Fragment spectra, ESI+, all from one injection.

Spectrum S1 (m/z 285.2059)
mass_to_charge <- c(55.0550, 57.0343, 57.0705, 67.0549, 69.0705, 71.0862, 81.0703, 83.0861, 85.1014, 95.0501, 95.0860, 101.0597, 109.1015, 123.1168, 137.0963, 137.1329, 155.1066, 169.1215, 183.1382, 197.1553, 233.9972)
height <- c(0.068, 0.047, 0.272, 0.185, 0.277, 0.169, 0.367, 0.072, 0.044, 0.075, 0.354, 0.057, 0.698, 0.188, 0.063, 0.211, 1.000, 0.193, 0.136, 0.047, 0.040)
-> The ion is C16H29O4+. It comes off at 10.4 min.
Peaks:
- m/z 55.0550 C4H7+
- m/z 57.0343 C3H5O+
- m/z 57.0705 C4H9+
- m/z 67.0549 C5H7+
- m/z 69.0705 C5H9+
- m/z 71.0862 C5H11+
- m/z 81.0703 C6H9+
- m/z 83.0861 C6H11+
- m/z 85.1014 C6H13+
- m/z 95.0501 C6H7O+
- m/z 95.0860 C7H11+
- m/z 101.0597 C5H9O2+
- m/z 109.1015 C8H13+
- m/z 123.1168 C9H15+
- m/z 137.0963 C9H13O+
- m/z 137.1329 C10H17+
- m/z 155.1066 C9H15O2+
- m/z 169.1215 C10H17O2+
- m/z 183.1382 C11H19O2+

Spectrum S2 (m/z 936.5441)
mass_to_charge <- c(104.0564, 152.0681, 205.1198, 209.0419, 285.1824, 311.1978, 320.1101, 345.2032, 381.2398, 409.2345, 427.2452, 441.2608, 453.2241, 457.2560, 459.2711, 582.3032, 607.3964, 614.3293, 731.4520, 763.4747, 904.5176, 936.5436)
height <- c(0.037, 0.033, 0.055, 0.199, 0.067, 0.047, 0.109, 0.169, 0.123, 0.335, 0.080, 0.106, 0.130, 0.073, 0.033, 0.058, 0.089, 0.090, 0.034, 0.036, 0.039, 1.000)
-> The ion is C51H79NNaO13+. Class: Peptidomimetics. It comes off at 10.4 min.
Peaks:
- m/z 152.0681 C6H11NNaO2+
- m/z 205.1198 C11H18NaO2+
- m/z 209.0419 C8H10NaO5+
- m/z 285.1824 C17H26NaO2+
- m/z 311.1978 C19H28NaO2+
- m/z 320.1101 C14H19NNaO6+
- m/z 345.2032 C19H30NaO4+
- m/z 381.2398 C23H34NaO3+
- m/z 409.2345 C24H34NaO4+
- m/z 427.2452 C24H36NaO5+
- m/z 441.2608 C25H38NaO5+
- m/z 453.2241 C25H34NaO6+
- m/z 457.2560 C25H38NaO6+
- m/z 459.2711 C25H40NaO6+
- m/z 582.3032 C31H45NNaO8+
- m/z 607.3964 C36H56NaO6+
- m/z 614.3293 C32H49NNaO9+
- m/z 763.4747 C44H68NaO9+
- m/z 904.5176 C50H75NNaO12+ (CH4O lost)
- m/z 936.5436 precursor

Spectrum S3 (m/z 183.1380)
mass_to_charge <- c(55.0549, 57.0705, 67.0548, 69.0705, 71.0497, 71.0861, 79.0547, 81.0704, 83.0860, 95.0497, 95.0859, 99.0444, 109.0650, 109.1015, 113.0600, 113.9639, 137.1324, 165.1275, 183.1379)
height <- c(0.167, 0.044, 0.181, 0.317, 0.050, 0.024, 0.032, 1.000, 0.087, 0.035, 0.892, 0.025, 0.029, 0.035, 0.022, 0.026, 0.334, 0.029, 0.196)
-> The ion is C11H19O2+. It comes off at 10.4 min.
Peaks:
- m/z 55.0549 C4H7+
- m/z 57.0705 C4H9+
- m/z 67.0548 C5H7+
- m/z 69.0705 C5H9+
- m/z 71.0497 C4H7O+
- m/z 81.0704 C6H9+
- m/z 83.0860 C6H11+
- m/z 95.0859 C7H11+ (C4H8O2 lost)
- m/z 137.1324 C10H17+ (CH2O2 lost)
- m/z 183.1379 precursor

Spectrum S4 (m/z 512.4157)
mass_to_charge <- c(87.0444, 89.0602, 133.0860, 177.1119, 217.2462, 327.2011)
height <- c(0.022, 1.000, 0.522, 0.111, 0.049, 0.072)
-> Ion C26H58NO8+, likely [M+NH4]+ of C26H54O8; structure open. Class: Organooxygen compounds. It comes off at 10.4 min.
Peaks:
- m/z 89.0602 C4H9O2+
- m/z 133.0860 C6H13O3+
- m/z 177.1119 C8H17O4+
- m/z 327.2011 C14H31O8+
Possible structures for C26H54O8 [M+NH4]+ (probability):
- Dodecylheptaglycol, CCCCCCCCCCCCOCCOCCOCCOCCOCCOCCOCCO: 32%
- CCCCCCCCCCC(C)OCCOCCOCCOCCOCCOCCOCCO (in silico): 4%
- not listed: 64%

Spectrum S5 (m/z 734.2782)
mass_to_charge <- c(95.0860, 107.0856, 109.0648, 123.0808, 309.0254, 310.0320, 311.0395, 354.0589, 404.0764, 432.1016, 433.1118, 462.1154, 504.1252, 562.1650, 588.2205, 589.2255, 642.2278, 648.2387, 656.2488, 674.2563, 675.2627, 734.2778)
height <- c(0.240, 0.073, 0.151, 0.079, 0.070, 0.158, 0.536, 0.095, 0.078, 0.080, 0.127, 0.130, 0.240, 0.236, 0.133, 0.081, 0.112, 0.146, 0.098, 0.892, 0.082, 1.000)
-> Ion C37H45NNaO13+, likely [M+Na]+ of C37H45NO13; structure open. It comes off at 10.4 min.
Peaks:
- m/z 95.0860 C7H11+
- m/z 107.0856 C8H11+
- m/z 109.0648 C7H9O+
- m/z 123.0808 C8H11O+
- m/z 310.0320 C14H9NNaO6+
- m/z 311.0395 C13H11O9+
- m/z 354.0589 C16H13NNaO7+
- m/z 404.0764 C22H14NO7+
- m/z 433.1118 C19H22NaO10+
- m/z 462.1154 C23H21NNaO8+
- m/z 562.1650 C25H31NaO13+•
- m/z 588.2205 C31H35NNaO9+
- m/z 589.2255 C28H38NaO12+
- m/z 642.2278 C31H39NaO13+•
- m/z 674.2563 C35H41NNaO11+ (C2H4O2 lost)
- m/z 734.2778 precursor
Possible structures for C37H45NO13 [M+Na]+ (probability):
- 3-hydroxyrifamycin S, COC1C=COC2(C)Oc3c(C)c(O)c4c(c3C2=O)C(=O)C(=O)C(=C4O)NC(=O)C(C)=CC=CC(C)C(O)C(C)C(O)C(C)C(OC(C)=O)C1C: 9%
- Rifamorpholine A, COC1C=COC2(C)Oc3c(C)c(O)c4c5c(c(O)c(O)c4c3C2=O)N=C(O)C(C)(C=CC=C(C)C(O)C(C)C(O)C(C)C(OC(C)=O)C1C)O5: 8%
- COC1C=COC2(C)Oc3cc(O)c4c(O)c(c(C=O)c(O)c4c3C2=O)NC(=O)C(C)=CC=CC(C)C(O)C(C)C(O)C(C)C(OC(C)=O)C1C: 4%
- not listed: 79%

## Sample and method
Instrument: Q Exactive HF
Preparation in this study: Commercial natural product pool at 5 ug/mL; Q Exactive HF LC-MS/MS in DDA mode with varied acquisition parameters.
Dose: 5 ug/mL
Material: commercial natural products pool
Method: DDA, Top 3
Dataset: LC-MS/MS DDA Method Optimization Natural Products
